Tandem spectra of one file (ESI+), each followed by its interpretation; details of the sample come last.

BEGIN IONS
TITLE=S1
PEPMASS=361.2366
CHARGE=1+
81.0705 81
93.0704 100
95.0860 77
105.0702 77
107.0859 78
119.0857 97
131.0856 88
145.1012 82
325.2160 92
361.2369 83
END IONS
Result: Composition C22H33O4+; not identified further. RT = 471 s.
Peaks:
- 361.2369 C22H33O4+ (precursor)
- 325.2160 C22H29O2+ loss of 2 H2O
- 119.0857 C9H11+
- 107.0859 C8H11+
- 105.0702 C8H9+
- 95.0860 C7H11+
- 93.0704 C7H9+
- 81.0705 C6H9+

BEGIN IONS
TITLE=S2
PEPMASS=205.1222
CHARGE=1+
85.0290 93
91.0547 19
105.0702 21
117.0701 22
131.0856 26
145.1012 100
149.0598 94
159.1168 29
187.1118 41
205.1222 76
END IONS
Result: Composition C13H17O2+; not identified further. RT = 468 s.
Peaks:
- 205.1222 C13H17O2+ (precursor)
- 187.1118 C13H15O+ loss of H2O
- 159.1168 C12H15+ loss of CH2O2
- 149.0598 C9H9O2+ loss of C4H8
- 117.0701 C9H9+ loss of C4H8O2
- 105.0702 C8H9+ loss of C5H8O2
- 91.0547 C7H7+ loss of C6H10O2
- 85.0290 C4H5O2+ loss of C9H12

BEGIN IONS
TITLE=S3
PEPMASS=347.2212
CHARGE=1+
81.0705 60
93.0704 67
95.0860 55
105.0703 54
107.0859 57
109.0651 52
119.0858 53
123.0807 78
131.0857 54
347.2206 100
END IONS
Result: Ion C21H31O4+, likely [M+H]+ of C21H30O4; structure open. RT = 475 s.
Peaks:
- 347.2206 C21H31O4+ (precursor)
- 119.0858 C9H11+
- 109.0651 C7H9O+
- 107.0859 C8H11+
- 105.0703 C8H9+
- 95.0860 C7H11+
- 93.0704 C7H9+
- 81.0705 C6H9+

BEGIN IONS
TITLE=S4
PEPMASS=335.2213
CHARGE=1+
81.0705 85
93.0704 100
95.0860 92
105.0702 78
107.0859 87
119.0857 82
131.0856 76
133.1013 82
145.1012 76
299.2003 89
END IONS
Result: Composition C20H31O4+; not identified further. RT = 468 s.
Peaks:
- 299.2003 C20H27O2+ loss of 2 H2O
- 119.0857 C9H11+
- 107.0859 C8H11+
- 105.0702 C8H9+
- 95.0860 C7H11+
- 93.0704 C7H9+
- 81.0705 C6H9+

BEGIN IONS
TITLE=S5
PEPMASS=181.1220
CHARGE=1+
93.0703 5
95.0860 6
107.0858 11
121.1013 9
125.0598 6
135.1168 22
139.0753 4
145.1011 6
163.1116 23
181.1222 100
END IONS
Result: [M+H]+ of Dihydroactinidiolide (C11H16O2); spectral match. CC1(C)CCCC2(C)OC(=O)C=C12. RT = 471 s.
Peaks:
- 181.1222 C11H17O2+ (precursor)
- 163.1116 C11H15O+ loss of H2O
- 139.0753 C8H11O2+ loss of C3H6
- 135.1168 C10H15+ loss of CH2O2
- 125.0598 C7H9O2+ loss of C4H8
- 107.0858 C8H11+ loss of C3H6O2
- 95.0860 C7H11+ loss of C4H6O2
- 93.0703 C7H9+ loss of C4H8O2

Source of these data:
Source given for the study: environmental samples
MS platform: Q Exactive
Material: seawater dissolved organic matter
Extract: PPL solid-phase extraction
Setting: sea foam
Title: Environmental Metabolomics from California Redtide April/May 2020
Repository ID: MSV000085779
